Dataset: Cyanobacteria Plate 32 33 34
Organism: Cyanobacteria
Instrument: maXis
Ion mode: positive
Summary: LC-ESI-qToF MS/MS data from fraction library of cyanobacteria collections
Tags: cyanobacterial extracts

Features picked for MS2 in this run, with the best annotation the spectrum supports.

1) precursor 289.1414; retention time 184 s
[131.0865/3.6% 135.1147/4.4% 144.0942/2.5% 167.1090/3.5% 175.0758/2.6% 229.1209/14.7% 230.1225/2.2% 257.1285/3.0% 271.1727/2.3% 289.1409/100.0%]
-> C15H22NaO4+; most likely C15H22O4 as [M+Na]+. No structure assigned. Confidence 0.93.
Peaks:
- m/z 131.0865 C10H11+
- m/z 144.0942 C11H12+•
- m/z 175.0758 C11H11O2+
- m/z 229.1209 C13H18NaO2+ (C2H4O2 lost)
- m/z 289.1409 C15H22NaO4+ precursor

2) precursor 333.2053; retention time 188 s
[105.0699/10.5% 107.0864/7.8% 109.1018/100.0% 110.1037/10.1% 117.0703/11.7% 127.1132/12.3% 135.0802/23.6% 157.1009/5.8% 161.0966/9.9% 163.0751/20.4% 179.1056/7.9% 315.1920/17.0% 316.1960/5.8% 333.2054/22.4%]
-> The ion is C20H29O4+. Confidence 1.00.
Peaks:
- m/z 105.0699 C8H9+
- m/z 107.0864 C8H11+
- m/z 109.1018 C8H13+
- m/z 117.0703 C9H9+
- m/z 135.0802 C9H11O+
- m/z 157.1009 C12H13+
- m/z 161.0966 C11H13O+
- m/z 163.0751 C10H11O2+
- m/z 179.1056 C11H15O2+
- m/z 333.2054 C20H29O4+ precursor

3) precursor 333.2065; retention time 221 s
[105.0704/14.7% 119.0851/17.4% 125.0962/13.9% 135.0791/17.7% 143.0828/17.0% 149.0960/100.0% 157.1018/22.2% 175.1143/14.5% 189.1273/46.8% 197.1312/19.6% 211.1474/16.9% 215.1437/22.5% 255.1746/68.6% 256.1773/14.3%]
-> The ion is C20H29O4+. Confidence 1.00.
Peaks:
- m/z 105.0704 C8H9+
- m/z 119.0851 C9H11+
- m/z 125.0962 C8H13O+
- m/z 149.0960 C10H13O+
- m/z 157.1018 C12H13+
- m/z 189.1273 C13H17O+
- m/z 197.1312 C15H17+
- m/z 211.1474 C16H19+
- m/z 215.1437 C15H19O+
- m/z 255.1746 C18H23O+ (C2H6O3 lost)

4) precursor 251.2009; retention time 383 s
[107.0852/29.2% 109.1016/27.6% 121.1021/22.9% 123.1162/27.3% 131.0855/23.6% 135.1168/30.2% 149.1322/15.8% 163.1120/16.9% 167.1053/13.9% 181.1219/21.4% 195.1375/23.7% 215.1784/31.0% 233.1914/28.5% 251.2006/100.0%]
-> C16H27O2+; most likely C16H26O2 as [M+H]+. No structure assigned. Confidence 0.93.
Peaks:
- m/z 107.0852 C8H11+
- m/z 109.1016 C8H13+
- m/z 121.1021 C9H13+
- m/z 123.1162 C9H15+
- m/z 131.0855 C10H11+
- m/z 135.1168 C10H15+
- m/z 149.1322 C11H17+
- m/z 163.1120 C11H15O+ (C5H12O lost)
- m/z 181.1219 C11H17O2+ (C5H10 lost)
- m/z 195.1375 C12H19O2+ (C4H8 lost)
- m/z 215.1784 C16H23+ (2 H2O lost)
- m/z 233.1914 C16H25O+ (H2O lost)
- m/z 251.2006 C16H27O2+ precursor

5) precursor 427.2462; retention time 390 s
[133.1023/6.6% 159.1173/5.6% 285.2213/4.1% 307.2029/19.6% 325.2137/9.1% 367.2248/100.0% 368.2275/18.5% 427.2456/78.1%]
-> C24H36NaO5+; most likely C24H36O5 as [M+Na]+. No structure assigned. Confidence 0.98.
Peaks:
- m/z 159.1173 C12H15+
- m/z 285.2213 C20H29O+
- m/z 307.2029 C20H28NaO+
- m/z 325.2137 C20H30NaO2+
- m/z 367.2248 C22H32NaO3+ (C2H4O2 lost)
- m/z 427.2456 C24H36NaO5+ precursor

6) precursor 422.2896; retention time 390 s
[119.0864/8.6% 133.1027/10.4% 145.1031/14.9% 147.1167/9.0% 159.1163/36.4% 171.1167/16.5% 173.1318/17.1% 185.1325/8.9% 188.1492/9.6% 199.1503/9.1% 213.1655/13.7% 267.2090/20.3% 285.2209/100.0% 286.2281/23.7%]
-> C24H40NO5+; most likely C24H36O5 as [M+NH4]+. No structure assigned. Confidence 0.93.
Peaks:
- m/z 119.0864 C9H11+
- m/z 147.1167 C11H15+
- m/z 159.1163 C12H15+
- m/z 171.1167 C13H15+
- m/z 173.1318 C13H17+
- m/z 185.1325 C14H17+
- m/z 285.2209 C20H29O+
- m/z 286.2281 C20H30O+•

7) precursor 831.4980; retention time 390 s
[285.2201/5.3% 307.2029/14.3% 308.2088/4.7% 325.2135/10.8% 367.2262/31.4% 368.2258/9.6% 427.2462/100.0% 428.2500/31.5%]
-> The ion is C48H72NaO10+. Class: Prenol lipids. Confidence 0.99.
Peaks:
- m/z 307.2029 C20H28NaO+
- m/z 325.2135 C20H30NaO2+

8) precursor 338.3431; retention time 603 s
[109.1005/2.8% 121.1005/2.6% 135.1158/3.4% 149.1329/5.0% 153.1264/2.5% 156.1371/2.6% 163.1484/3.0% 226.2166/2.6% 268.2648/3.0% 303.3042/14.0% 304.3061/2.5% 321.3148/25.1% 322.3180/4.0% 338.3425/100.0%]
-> The ion is C22H44NO+. Class: Fatty Acyls. Confidence 1.00.
Peaks:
- m/z 109.1005 C8H13+
- m/z 121.1005 C9H13+
- m/z 135.1158 C10H15+
- m/z 149.1329 C11H17+
- m/z 153.1264 C10H17O+
- m/z 156.1371 C9H18NO+
- m/z 163.1484 C12H19+
- m/z 226.2166 C14H28NO+
- m/z 268.2648 C17H34NO+ (C5H10 lost)
- m/z 303.3042 C22H39+ (H2O + NH3 lost)
- m/z 321.3148 C22H41O+ (NH3 lost)
- m/z 338.3425 C22H44NO+ precursor

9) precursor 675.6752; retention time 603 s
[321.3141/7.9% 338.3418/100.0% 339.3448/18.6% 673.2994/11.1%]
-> The ion is C44H87N2O2+. Class: Fatty Acyls. Confidence 0.99.
Peaks:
- m/z 321.3141 C22H41O+
- m/z 338.3418 C22H44NO+
